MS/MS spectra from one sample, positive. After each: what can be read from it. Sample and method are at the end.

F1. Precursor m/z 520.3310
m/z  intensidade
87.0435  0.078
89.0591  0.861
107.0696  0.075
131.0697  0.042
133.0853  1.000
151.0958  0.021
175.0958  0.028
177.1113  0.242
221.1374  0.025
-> Putatively undecaethylene glycol (C22H46O12, [M+NH4]+): OCCOCCOCCOCCOCCOCCOCCOCCOCCOCCOCCO. Belongs to Organic oxygen compounds > Organooxygen compounds. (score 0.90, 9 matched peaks). RT 3.8 min.
Peak formulas, by exact mass: 221.1374 C10H21O5+ from *CCOCCOCCOCCOCCO; 177.1113 C8H17O4+ from *CCOCCOCCOCCO; 175.0958 C8H15O4+; 133.0853 C6H13O3+ from *CCOCCOCCO; 131.0697 C6H11O3+; 89.0591 C4H9O2+ from *CCOCCO; 87.0435 C4H7O2+

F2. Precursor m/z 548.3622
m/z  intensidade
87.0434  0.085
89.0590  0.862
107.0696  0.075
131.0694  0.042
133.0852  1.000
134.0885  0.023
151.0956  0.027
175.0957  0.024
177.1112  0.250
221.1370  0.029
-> C24H54NO12+; most likely C24H50O12 as [M+NH4]+. No structure assigned. Class: Organooxygen compounds. Confidence 0.95. RT 3.8 min.
Ranked candidates for C24H50O12 [M+NH4]+: CCOCCOCCOCCOCCOCCOCCOCCOCCOCCOCCOCCO (in silico): 13%; not listed: 87%
Peak formulas, by exact mass: 177.1112 C8H17O4+; 133.0852 C6H13O3+; 131.0694 C6H11O3+; 107.0696 C4H11O3+; 89.0590 C4H9O2+; 87.0434 C4H7O2+

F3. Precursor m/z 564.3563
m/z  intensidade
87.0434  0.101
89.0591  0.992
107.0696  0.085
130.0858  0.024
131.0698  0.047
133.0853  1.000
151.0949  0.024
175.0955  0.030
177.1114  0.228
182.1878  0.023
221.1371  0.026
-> Tentative: dodecaethylene glycol (C24H50O13, [M+NH4]+), OCCOCCOCCOCCOCCOCCOCCOCCOCCOCCOCCOCCO, or a close isomer. Belongs to Organic oxygen compounds > Organooxygen compounds. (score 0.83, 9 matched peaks). RT 4.0 min.
Peak formulas, by exact mass: 221.1371 C10H21O5+; 177.1114 C8H17O4+; 175.0955 C8H15O4+; 133.0853 C6H13O3+; 131.0698 C6H11O3+; 89.0591 C4H9O2+; 87.0434 C4H7O2+

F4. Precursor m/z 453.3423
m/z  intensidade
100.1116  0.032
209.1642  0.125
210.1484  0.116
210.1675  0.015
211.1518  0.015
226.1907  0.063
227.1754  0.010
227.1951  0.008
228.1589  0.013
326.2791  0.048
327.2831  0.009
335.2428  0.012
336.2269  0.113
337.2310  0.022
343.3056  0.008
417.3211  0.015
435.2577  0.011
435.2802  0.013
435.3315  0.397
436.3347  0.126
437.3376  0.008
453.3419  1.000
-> Ion formula C24H45N4O4+; adduct and structure open. Class: Lactams. Confidence 1.00. RT 4.1 min.
Peak formulas, by exact mass: 453.3419 precursor; 435.3315 C24H43N4O3+; 336.2269 C18H30N3O3+; 326.2791 C18H36N3O2+; 226.1907 C12H24N3O+; 210.1484 C12H20NO2+; 209.1642 C12H21N2O+; 100.1116 C6H14N+

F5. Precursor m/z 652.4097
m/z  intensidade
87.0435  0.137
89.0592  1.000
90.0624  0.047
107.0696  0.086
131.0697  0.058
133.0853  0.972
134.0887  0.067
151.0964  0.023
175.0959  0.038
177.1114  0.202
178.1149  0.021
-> C28H58O15, [M+NH4]+: HO-PEG14-OH or an isomer (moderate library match). OCCOCCOCCOCCOCCOCCOCCOCCOCCOCCOCCOCCOCCOCCO. RT 4.3 min.
Peak formulas, by exact mass: 177.1114 C8H17O4+; 175.0959 C8H15O4+; 133.0853 C6H13O3+; 131.0697 C6H11O3+; 89.0592 C4H9O2+; 87.0435 C4H7O2+

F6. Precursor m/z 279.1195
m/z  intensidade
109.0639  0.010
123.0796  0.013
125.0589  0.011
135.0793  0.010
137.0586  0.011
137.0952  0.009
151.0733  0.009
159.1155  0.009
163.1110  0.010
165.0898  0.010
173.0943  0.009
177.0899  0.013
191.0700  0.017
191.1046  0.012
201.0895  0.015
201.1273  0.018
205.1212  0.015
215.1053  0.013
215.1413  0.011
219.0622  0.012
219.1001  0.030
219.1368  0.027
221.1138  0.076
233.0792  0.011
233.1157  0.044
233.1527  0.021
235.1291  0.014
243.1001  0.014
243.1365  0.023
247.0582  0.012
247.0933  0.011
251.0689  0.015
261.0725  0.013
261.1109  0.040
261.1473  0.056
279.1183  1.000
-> Ion formula C13H20NaO5+; adduct and structure open. This ion alone may not settle the call. Confidence 0.97. RT 4.8 min.
Peak formulas, by exact mass: 279.1183 precursor; 247.0933 C12H16NaO4+; 235.1291 C12H20NaO3+; 221.1138 C11H18NaO3+; 219.1001 C13H15O3+; 219.0622 C10H12NaO4+; 205.1212 C13H17O2+; 201.0895 C13H13O2+; 191.0700 C11H11O3+; 177.0899 C11H13O2+; 165.0898 C10H13O2+; 163.1110 C11H15O+; 159.1155 C12H15+; 151.0733 C7H12NaO2+; 137.0952 C9H13O+; 137.0586 C8H9O2+; 135.0793 C9H11O+; 125.0589 C7H9O2+; 123.0796 C8H11O+; 109.0639 C7H9O+

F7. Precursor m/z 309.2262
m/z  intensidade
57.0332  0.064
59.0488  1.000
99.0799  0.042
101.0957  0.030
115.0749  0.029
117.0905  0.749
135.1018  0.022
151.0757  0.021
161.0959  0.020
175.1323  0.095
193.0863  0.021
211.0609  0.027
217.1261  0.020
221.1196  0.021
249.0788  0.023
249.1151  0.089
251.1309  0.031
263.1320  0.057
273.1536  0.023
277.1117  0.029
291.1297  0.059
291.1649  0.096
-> C15H33O6+; most likely C15H32O6 as [M+H]+. No structure assigned. Class: Organooxygen compounds. Confidence 0.98. RT 5.0 min.
Ranked candidates for C15H32O6 [M+H]+: PPG (5), CC(O)COC(C)COC(C)COC(C)COC(C)CO: 30%; CC(O)COCC(C)OC(C)COCC(C)OC(C)CO: 4%; CC(O)COC(C)COCC(C)OCC(C)OCC(C)O: 4%; not listed: 62%
Peak formulas, by exact mass: 175.1323 C9H19O3+; 117.0905 C6H13O2+; 99.0799 C6H11O+; 59.0488 C3H7O+; 57.0332 C3H5O+

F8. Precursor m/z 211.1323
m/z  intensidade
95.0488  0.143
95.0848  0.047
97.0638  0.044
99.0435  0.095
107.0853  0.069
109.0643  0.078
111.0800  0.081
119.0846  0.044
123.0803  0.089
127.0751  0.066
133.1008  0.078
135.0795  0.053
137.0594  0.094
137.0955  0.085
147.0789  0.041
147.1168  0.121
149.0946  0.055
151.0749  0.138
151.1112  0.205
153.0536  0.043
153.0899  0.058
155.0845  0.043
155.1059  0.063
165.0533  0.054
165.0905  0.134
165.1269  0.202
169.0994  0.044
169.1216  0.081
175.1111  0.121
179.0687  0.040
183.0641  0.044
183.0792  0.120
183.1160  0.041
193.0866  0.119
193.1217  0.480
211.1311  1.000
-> Ion formula C12H19O3+; adduct and structure open. Confidence 1.00. RT 5.0 min.
Peak formulas, by exact mass: 211.1311 precursor; 193.1217 C12H17O2+; 175.1111 C12H15O+; 169.1216 C10H17O2+; 165.1269 C11H17O+; 165.0905 C10H13O2+; 155.1059 C9H15O2+; 153.0899 C9H13O2+; 153.0536 C8H9O3+; 151.1112 C10H15O+; 151.0749 C9H11O2+; 149.0946 C10H13O+; 147.1168 C11H15+; 147.0789 C10H11O+; 137.0955 C9H13O+; 137.0594 C8H9O2+; 135.0795 C9H11O+; 133.1008 C10H13+; 127.0751 C7H11O2+; 123.0803 C8H11O+; 119.0846 C9H11+; 111.0800 C7H11O+; 109.0643 C7H9O+; 107.0853 C8H11+; 99.0435 C5H7O2+; 97.0638 C6H9O+; 95.0848 C7H11+; 95.0488 C6H7O+

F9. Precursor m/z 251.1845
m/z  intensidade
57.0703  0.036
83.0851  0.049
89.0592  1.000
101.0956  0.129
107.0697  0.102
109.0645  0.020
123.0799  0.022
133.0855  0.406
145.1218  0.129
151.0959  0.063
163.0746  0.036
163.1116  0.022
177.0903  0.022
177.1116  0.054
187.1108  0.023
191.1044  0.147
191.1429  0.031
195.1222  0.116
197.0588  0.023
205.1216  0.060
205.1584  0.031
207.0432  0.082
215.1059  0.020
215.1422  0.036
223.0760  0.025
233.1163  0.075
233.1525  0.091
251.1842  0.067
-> Tentative: Tetraethyleneglycol monobutyl ether (C12H26O5, [M+H]+), CCCCOCCOCCOCCOCCO, or a close isomer. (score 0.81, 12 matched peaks). RT 5.1 min.
Peak formulas, by exact mass: 251.1842 precursor; 195.1222 C8H19O5+; 177.1116 C8H17O4+; 151.0959 C6H15O4+; 145.1218 C8H17O2+; 133.0855 C6H13O3+; 107.0697 C4H11O3+; 101.0956 C6H13O+; 89.0592 C4H9O2+; 83.0851 C6H11+; 57.0703 C4H9+

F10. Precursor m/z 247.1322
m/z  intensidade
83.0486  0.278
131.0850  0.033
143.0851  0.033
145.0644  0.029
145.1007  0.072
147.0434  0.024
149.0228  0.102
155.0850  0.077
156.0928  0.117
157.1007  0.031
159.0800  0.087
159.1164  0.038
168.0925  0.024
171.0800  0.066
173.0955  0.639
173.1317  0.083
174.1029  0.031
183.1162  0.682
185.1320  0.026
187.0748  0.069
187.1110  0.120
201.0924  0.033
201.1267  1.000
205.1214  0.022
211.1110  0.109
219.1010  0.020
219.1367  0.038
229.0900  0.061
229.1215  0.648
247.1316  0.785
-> Ion formula C15H19O3+; adduct and structure open. Class: Prenol lipids. Confidence 1.00. RT 5.1 min.
Peak formulas, by exact mass: 247.1316 precursor; 229.1215 C15H17O2+; 211.1110 C15H15O+; 201.1267 C14H17O+; 187.1110 C13H15O+; 187.0748 C12H11O2+; 183.1162 C14H15+; 173.1317 C13H17+; 173.0955 C12H13O+; 171.0800 C12H11O+; 159.0800 C11H11O+; 156.0928 C12H12+•; 155.0850 C12H11+; 149.0228 C8H5O3+; 145.1007 C11H13+; 83.0486 C5H7O+

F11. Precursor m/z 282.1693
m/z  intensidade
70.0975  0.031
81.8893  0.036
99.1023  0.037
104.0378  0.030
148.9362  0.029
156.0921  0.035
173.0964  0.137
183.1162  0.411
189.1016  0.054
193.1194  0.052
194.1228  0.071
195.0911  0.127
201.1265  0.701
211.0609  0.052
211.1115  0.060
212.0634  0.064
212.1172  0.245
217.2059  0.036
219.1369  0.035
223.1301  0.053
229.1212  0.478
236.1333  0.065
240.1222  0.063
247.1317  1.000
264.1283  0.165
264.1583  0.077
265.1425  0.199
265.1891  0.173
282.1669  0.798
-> C15H24NO4+; most likely C15H20O4 as [M+NH4]+. No structure assigned. Confidence 0.99. RT 5.2 min.
Peak formulas, by exact mass: 282.1669 precursor; 265.1425 C15H21O4+; 264.1583 C15H22NO3+; 247.1317 C15H19O3+; 240.1222 C12H18NO4+; 229.1212 C15H17O2+; 211.1115 C15H15O+; 201.1265 C14H17O+; 183.1162 C14H15+

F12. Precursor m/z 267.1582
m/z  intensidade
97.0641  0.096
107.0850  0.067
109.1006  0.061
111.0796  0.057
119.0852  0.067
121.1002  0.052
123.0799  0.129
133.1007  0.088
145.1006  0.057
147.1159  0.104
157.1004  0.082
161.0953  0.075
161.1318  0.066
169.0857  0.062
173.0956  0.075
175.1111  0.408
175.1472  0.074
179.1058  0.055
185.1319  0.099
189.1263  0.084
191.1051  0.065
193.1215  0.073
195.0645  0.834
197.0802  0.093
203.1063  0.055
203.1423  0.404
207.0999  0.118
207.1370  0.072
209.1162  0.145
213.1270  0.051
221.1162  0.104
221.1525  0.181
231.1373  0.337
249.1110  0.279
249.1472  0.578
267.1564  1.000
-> Ion formula C15H23O4+; adduct and structure open. Confidence 1.00. RT 5.2 min.
Peak formulas, by exact mass: 267.1564 precursor; 249.1472 C15H21O3+; 231.1373 C15H19O2+; 221.1525 C14H21O2+; 221.1162 C13H17O3+; 213.1270 C15H17O+; 209.1162 C12H17O3+; 207.1370 C13H19O2+; 207.0999 C12H15O3+; 203.1423 C14H19O+; 203.1063 C13H15O2+; 197.0802 C10H13O4+; 195.0645 C10H11O4+; 193.1215 C12H17O2+; 191.1051 C12H15O2+; 189.1263 C13H17O+; 185.1319 C14H17+; 179.1058 C11H15O2+; 175.1472 C13H19+; 175.1111 C12H15O+; 173.0956 C12H13O+; 169.0857 C9H13O3+; 161.1318 C12H17+; 161.0953 C11H13O+; 157.1004 C12H13+; 147.1159 C11H15+; 145.1006 C11H13+; 133.1007 C10H13+; 123.0799 C8H11O+; 121.1002 C9H13+; 119.0852 C9H11+; 111.0796 C7H11O+; 109.1006 C8H13+; 107.0850 C8H11+; 97.0641 C6H9O+

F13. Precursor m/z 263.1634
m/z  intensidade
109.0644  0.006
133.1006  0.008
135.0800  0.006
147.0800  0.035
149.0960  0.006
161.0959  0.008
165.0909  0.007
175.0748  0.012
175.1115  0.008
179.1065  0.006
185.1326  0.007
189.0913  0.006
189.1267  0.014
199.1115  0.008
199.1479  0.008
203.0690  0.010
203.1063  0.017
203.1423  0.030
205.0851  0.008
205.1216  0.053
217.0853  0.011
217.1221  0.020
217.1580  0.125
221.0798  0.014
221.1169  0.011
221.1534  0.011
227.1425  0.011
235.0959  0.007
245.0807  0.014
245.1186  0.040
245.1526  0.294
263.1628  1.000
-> C16H23O3+; most likely C16H22O3 as [M+H]+. No structure assigned. Confidence 0.93. RT 5.4 min.
Peak formulas, by exact mass: 263.1628 precursor; 245.1526 C16H21O2+; 217.1580 C15H21O+; 217.1221 C14H17O2+; 205.1216 C13H17O2+; 203.1423 C14H19O+; 203.1063 C13H15O2+; 189.1267 C13H17O+; 175.0748 C11H11O2+; 147.0800 C10H11O+

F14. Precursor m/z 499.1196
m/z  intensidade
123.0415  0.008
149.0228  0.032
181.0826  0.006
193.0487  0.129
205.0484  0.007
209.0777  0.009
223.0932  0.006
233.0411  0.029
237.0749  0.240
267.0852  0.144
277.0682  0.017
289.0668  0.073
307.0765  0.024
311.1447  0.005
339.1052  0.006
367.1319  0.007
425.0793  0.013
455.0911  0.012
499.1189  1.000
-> C23H24NaO11+; most likely C23H24O11 as [M+Na]+. No structure assigned. Confidence 0.99. RT 5.5 min.
Ranked candidates for C23H24O11 [M+Na]+: O=C(OCCO)c1ccc(C(=O)OCCOC(=O)c2ccc(C(=O)OCC(O)CO)cc2)cc1 (in silico): 7%; O=C(OCCO)c1ccccc1C(=O)OCCOC(=O)c1ccccc1C(=O)OCC(O)CO (in silico): 7%; not listed: 86%
Peak formulas, by exact mass: 499.1189 precursor; 289.0668 C13H14NaO6+; 267.0852 C13H15O6+; 237.0749 C12H13O5+; 233.0411 C10H10NaO5+; 193.0487 C10H9O4+; 149.0228 C8H5O3+

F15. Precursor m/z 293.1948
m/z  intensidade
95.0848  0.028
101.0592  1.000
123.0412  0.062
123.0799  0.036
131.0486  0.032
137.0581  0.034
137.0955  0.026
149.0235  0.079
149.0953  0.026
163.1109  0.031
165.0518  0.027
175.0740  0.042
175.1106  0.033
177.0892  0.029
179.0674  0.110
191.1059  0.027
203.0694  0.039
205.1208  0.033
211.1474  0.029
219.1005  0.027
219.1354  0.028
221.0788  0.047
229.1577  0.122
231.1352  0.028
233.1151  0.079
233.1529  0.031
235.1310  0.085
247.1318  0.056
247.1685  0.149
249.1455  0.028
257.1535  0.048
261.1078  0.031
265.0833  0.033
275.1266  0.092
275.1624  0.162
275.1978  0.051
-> Ion formula C14H29O6+; adduct and structure open. Confidence 0.98. RT 5.6 min.
Peak formulas, by exact mass: 101.0592 C5H9O2+

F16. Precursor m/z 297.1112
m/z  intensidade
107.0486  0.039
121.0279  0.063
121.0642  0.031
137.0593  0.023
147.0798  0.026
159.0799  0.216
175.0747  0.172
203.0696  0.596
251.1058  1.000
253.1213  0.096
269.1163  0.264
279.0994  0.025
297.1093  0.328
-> Ion formula C18H17O4+; adduct and structure open. Confidence 1.00. RT 5.7 min.
Peak formulas, by exact mass: 297.1093 precursor; 269.1163 C17H17O3+; 253.1213 C17H17O2+; 251.1058 C17H15O2+; 203.0696 C12H11O3+; 175.0747 C11H11O2+; 159.0799 C11H11O+; 121.0279 C7H5O2+

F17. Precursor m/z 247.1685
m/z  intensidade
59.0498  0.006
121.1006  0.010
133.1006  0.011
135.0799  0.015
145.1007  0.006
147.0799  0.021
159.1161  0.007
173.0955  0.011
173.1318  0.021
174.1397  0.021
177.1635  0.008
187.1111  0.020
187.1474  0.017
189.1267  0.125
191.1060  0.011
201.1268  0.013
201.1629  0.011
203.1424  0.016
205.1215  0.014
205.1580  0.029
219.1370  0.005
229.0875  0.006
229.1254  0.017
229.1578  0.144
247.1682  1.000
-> Ion formula C16H23O2+; adduct and structure open. Confidence 1.00. RT 5.8 min.
Peak formulas, by exact mass: 247.1682 precursor; 229.1578 C16H21O+; 205.1580 C14H21O+; 205.1215 C13H17O2+; 203.1424 C14H19O+; 201.1629 C15H21+; 201.1268 C14H17O+; 191.1060 C12H15O2+; 189.1267 C13H17O+; 187.1474 C14H19+; 187.1111 C13H15O+; 177.1635 C13H21+; 174.1397 C13H18+•; 173.1318 C13H17+; 173.0955 C12H13O+; 159.1161 C12H15+; 147.0799 C10H11O+; 145.1007 C11H13+; 135.0799 C9H11O+; 133.1006 C10H13+; 121.1006 C9H13+; 59.0498 C3H7O+

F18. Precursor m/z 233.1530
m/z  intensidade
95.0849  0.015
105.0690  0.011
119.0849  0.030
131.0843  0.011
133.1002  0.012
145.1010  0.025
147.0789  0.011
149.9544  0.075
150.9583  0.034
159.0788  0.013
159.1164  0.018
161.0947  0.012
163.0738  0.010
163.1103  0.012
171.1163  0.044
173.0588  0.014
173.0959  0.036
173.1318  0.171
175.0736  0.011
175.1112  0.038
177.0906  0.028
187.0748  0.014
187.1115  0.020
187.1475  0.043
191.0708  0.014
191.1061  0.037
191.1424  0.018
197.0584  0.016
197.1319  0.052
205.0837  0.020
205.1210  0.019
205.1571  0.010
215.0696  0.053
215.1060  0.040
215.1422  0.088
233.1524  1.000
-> Ion formula C15H21O2+; adduct and structure open. Confidence 1.00. RT 5.9 min.
Peak formulas, by exact mass: 233.1524 precursor; 215.1422 C15H19O+; 205.1571 C14H21O+; 205.1210 C13H17O2+; 197.1319 C15H17+; 191.1424 C13H19O+; 191.1061 C12H15O2+; 187.1475 C14H19+; 187.1115 C13H15O+; 177.0906 C11H13O2+; 175.1112 C12H15O+; 173.1318 C13H17+; 173.0959 C12H13O+; 171.1163 C13H15+; 163.1103 C11H15O+; 163.0738 C10H11O2+; 161.0947 C11H13O+; 159.1164 C12H15+; 159.0788 C11H11O+; 147.0789 C10H11O+; 145.1010 C11H13+; 133.1002 C10H13+; 131.0843 C10H11+; 119.0849 C9H11+; 105.0690 C8H9+; 95.0849 C7H11+

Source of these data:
Source given for the study: environmental samples
Acquired on: LTQ Orbitrap Elite
Material: sea spray aerosol on filter
Dataset: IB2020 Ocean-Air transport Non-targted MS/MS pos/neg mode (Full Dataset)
